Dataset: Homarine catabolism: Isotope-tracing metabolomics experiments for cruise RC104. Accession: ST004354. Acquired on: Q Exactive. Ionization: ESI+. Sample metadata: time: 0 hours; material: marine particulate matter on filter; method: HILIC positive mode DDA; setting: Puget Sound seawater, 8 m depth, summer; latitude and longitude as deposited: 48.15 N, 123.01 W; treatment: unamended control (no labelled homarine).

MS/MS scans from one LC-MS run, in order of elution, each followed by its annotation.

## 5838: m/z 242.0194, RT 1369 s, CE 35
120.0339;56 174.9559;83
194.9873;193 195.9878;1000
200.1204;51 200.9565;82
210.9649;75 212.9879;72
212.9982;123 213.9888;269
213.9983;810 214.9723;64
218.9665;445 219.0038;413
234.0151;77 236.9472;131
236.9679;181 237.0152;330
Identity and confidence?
Unknown.

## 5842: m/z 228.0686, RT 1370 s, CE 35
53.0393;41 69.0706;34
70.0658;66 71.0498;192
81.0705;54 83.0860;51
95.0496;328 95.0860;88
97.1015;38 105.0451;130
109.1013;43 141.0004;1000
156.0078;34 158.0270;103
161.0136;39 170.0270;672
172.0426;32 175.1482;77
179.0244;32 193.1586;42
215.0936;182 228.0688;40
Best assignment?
Ion C10H14NO3S+, likely [M+H]+ of C10H13NO3S; structure open.
Peak assignments: 53.0393: C4H5+ | 70.0658: C4H8N+ | 71.0498: C4H7O+ | 81.0705: C6H9+ | 83.0860: C6H11+ | 95.0496: C6H7O+ | 95.0860: C7H11+ | 109.1013: C8H13+ | 141.0004: C6H5O2S+ | 158.0270: C6H8NO2S+ | 170.0270: C7H8NO2S+ | 228.0688: C10H14NO3S+ precursor
Chance of each structure for C10H13NO3S [M+H]+: 0.17 N-(3-oxobutyl)benzenesulfonamide, CC(=O)CCNS(=O)(=O)c1ccccc1 | 0.83 not listed

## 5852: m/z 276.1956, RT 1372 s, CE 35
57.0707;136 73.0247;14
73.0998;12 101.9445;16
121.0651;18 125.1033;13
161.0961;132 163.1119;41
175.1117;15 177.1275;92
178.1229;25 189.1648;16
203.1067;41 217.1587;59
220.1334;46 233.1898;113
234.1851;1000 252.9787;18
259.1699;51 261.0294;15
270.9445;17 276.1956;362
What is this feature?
Composition C17H26NO2+; not identified further.
Peak assignments: 57.0707: C4H9+ | 161.0961: C11H13O+ | 163.1119: C11H15O+ | 177.1275: C12H17O+ | 203.1067: C13H15O2+ | 217.1587: C15H21O+ | 220.1334: C13H18NO2+ | 233.1898: C16H25O+ | 234.1851: C15H24NO+ | 259.1699: C17H23O2+ | 276.1956: C17H26NO2+ precursor
Chance of each structure for C17H25NO2 [M+H]+: 0.10 CC(C)(C)c1cc(C2CC(=O)N2)cc(C(C)(C)C)c1O (in silico) | 0.03 3-(3,5-ditert-butyl-2-hydroxyphenyl)prop-2-enamide, CC(C)(C)c1cc(C=CC(N)=O)c(O)c(C(C)(C)C)c1 | 0.87 not listed

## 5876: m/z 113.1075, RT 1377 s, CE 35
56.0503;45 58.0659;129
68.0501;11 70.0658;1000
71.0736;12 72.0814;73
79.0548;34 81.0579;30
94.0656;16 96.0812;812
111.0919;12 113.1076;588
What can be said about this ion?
Composition C6H13N2+; not identified further.
Peak assignments: 56.0503: C3H6N+ | 58.0659: C3H8N+ | 70.0658: C4H8N+ | 72.0814: C4H10N+ | 96.0812: C6H10N+ | 113.1076: C6H13N2+ precursor

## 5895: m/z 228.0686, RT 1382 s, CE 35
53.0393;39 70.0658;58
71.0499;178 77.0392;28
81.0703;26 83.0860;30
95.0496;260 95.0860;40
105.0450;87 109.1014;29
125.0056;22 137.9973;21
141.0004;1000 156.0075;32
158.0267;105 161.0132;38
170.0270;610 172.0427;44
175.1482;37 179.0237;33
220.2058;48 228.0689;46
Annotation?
Ion C10H14NO3S+, likely [M+H]+ of C10H13NO3S; structure open.
Peak assignments: 70.0658: C4H8N+ | 71.0499: C4H7O+ | 95.0496: C6H7O+ | 95.0860: C7H11+ | 141.0004: C6H5O2S+ | 158.0267: C6H8NO2S+ | 170.0270: C7H8NO2S+ | 172.0427: C7H10NO2S+ | 228.0689: C10H14NO3S+ precursor
Chance of each structure for C10H13NO3S [M+H]+: 0.17 N-(3-oxobutyl)benzenesulfonamide, CC(=O)CCNS(=O)(=O)c1ccccc1 | 0.83 not listed

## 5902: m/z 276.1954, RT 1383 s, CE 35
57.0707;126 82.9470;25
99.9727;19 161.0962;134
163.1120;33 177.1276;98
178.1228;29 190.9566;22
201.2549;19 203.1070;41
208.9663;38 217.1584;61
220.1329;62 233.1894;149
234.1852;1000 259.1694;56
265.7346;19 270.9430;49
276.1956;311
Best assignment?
Composition C17H26NO2+; not identified further.
Peak assignments: 57.0707: C4H9+ | 161.0962: C11H13O+ | 177.1276: C12H17O+ | 203.1070: C13H15O2+ | 217.1584: C15H21O+ | 220.1329: C13H18NO2+ | 234.1852: C15H24NO+ | 259.1694: C17H23O2+ | 276.1956: C17H26NO2+ precursor
Chance of each structure for C17H25NO2 [M+H]+: 0.10 CC(C)(C)c1cc(C2CC(=O)N2)cc(C(C)(C)C)c1O (in silico) | 0.03 3-(3,5-ditert-butyl-2-hydroxyphenyl)prop-2-enamide, CC(C)(C)c1cc(C=CC(N)=O)c(O)c(C(C)(C)C)c1 | 0.87 not listed

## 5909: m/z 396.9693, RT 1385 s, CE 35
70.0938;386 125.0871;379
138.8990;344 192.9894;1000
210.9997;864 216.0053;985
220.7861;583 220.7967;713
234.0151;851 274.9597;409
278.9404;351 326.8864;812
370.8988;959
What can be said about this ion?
No confident match or formula.

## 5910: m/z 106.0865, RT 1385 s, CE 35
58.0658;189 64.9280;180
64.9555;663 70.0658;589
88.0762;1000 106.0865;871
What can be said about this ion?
Best structure, with high confidence: Diethanolamine, OCCNCCO (C4H11NO2, [M+H]+). Likely class: Organonitrogen compounds.
Peak assignments: 58.0658: C3H8N+ | 70.0658: C4H8N+ | 88.0762: C4H10NO+ | 106.0865: C4H12NO2+ precursor
Chance of each structure for C4H11NO2 [M+H]+: 0.95 Diethanolamine, OCCNCCO | 0.05 not listed

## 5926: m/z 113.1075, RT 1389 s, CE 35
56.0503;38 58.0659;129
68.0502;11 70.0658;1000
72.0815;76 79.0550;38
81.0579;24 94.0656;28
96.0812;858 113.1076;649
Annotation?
Ion C6H13N2+, likely [M+H]+ of C6H12N2; structure open.
Peak assignments: 58.0659: C3H8N+ | 70.0658: C4H8N+ | 72.0815: C4H10N+ | 96.0812: C6H10N+ | 113.1076: C6H13N2+ precursor

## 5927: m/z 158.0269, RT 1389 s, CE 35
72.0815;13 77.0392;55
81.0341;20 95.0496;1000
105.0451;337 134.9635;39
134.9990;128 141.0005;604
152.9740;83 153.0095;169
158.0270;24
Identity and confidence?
Composition C6H8NO2S+; not identified further.
Peak assignments: 77.0392: C6H5+ | 95.0496: C6H7O+ | 141.0005: C6H5O2S+ | 158.0270: C6H8NO2S+ precursor

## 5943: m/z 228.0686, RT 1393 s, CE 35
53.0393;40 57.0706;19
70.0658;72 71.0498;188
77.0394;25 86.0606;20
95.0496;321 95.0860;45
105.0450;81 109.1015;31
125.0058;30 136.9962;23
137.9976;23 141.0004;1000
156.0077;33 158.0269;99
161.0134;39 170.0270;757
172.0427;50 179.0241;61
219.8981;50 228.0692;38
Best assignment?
Ion C10H14NO3S+, likely [M+H]+ of C10H13NO3S; structure open.
Peak assignments: 70.0658: C4H8N+ | 71.0498: C4H7O+ | 95.0496: C6H7O+ | 95.0860: C7H11+ | 141.0004: C6H5O2S+ | 158.0269: C6H8NO2S+ | 170.0270: C7H8NO2S+ | 172.0427: C7H10NO2S+ | 228.0692: C10H14NO3S+ precursor
Chance of each structure for C10H13NO3S [M+H]+: 0.17 N-(3-oxobutyl)benzenesulfonamide, CC(=O)CCNS(=O)(=O)c1ccccc1 | 0.83 not listed

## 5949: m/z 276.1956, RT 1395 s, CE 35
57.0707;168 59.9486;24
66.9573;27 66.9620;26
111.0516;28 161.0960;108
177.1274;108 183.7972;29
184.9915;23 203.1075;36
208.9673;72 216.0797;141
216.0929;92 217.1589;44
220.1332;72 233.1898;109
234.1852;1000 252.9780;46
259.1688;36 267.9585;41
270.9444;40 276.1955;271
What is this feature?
Composition C17H26NO2+; not identified further.
Peak assignments: 57.0707: C4H9+ | 161.0960: C11H13O+ | 177.1274: C12H17O+ | 217.1589: C15H21O+ | 220.1332: C13H18NO2+ | 233.1898: C16H25O+ | 234.1852: C15H24NO+ | 276.1955: C17H26NO2+ precursor
Chance of each structure for C17H25NO2 [M+H]+: 0.10 CC(C)(C)c1cc(C2CC(=O)N2)cc(C(C)(C)C)c1O (in silico) | 0.03 3-(3,5-ditert-butyl-2-hydroxyphenyl)prop-2-enamide, CC(C)(C)c1cc(C=CC(N)=O)c(O)c(C(C)(C)C)c1 | 0.87 not listed

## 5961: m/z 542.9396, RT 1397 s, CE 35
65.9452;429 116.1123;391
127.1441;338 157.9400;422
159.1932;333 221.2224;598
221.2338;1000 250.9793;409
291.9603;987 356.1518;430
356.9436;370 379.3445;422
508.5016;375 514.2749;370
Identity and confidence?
Unassigned.

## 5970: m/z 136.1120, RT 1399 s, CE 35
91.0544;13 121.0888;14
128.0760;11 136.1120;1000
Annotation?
Composition C9H14N+; not identified further.
Peak assignments: 91.0544: C7H7+ | 121.0888: C8H11N+• | 136.1120: C9H14N+ precursor

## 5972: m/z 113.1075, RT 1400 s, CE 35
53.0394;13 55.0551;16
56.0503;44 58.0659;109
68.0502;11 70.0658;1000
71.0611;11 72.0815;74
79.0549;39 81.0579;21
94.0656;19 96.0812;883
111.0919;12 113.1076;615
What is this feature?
Composition C6H13N2+; not identified further.
Peak assignments: 56.0503: C3H6N+ | 58.0659: C3H8N+ | 70.0658: C4H8N+ | 72.0815: C4H10N+ | 96.0812: C6H10N+ | 113.1076: C6H13N2+ precursor

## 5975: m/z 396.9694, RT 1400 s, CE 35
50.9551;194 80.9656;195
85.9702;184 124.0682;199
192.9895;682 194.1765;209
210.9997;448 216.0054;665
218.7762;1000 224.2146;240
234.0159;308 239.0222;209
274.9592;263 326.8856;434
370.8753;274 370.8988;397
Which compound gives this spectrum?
Unassigned.

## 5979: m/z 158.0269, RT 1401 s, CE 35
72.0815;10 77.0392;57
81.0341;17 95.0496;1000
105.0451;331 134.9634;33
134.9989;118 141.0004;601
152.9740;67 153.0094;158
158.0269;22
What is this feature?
Composition C6H8NO2S+; not identified further.
Peak assignments: 77.0392: C6H5+ | 95.0496: C6H7O+ | 141.0004: C6H5O2S+ | 158.0269: C6H8NO2S+ precursor

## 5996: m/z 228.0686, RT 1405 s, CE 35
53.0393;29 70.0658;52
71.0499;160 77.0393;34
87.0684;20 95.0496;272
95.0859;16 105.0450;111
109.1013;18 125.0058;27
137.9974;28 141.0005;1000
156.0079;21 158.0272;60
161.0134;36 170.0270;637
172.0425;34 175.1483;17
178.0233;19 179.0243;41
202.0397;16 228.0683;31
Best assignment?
Ion C10H14NO3S+, likely [M+H]+ of C10H13NO3S; structure open.
Peak assignments: 70.0658: C4H8N+ | 71.0499: C4H7O+ | 95.0496: C6H7O+ | 141.0005: C6H5O2S+ | 158.0272: C6H8NO2S+ | 170.0270: C7H8NO2S+ | 228.0683: C10H14NO3S+ precursor
Chance of each structure for C10H13NO3S [M+H]+: 0.17 N-(3-oxobutyl)benzenesulfonamide, CC(=O)CCNS(=O)(=O)c1ccccc1 | 0.83 not listed

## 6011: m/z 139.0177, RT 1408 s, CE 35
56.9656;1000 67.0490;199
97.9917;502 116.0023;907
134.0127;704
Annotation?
Not annotated.

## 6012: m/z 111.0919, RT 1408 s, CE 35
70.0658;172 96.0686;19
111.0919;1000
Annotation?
Composition C6H11N2+; not identified further.
Peak assignments: 70.0658: C4H8N+ | 111.0919: C6H11N2+ precursor
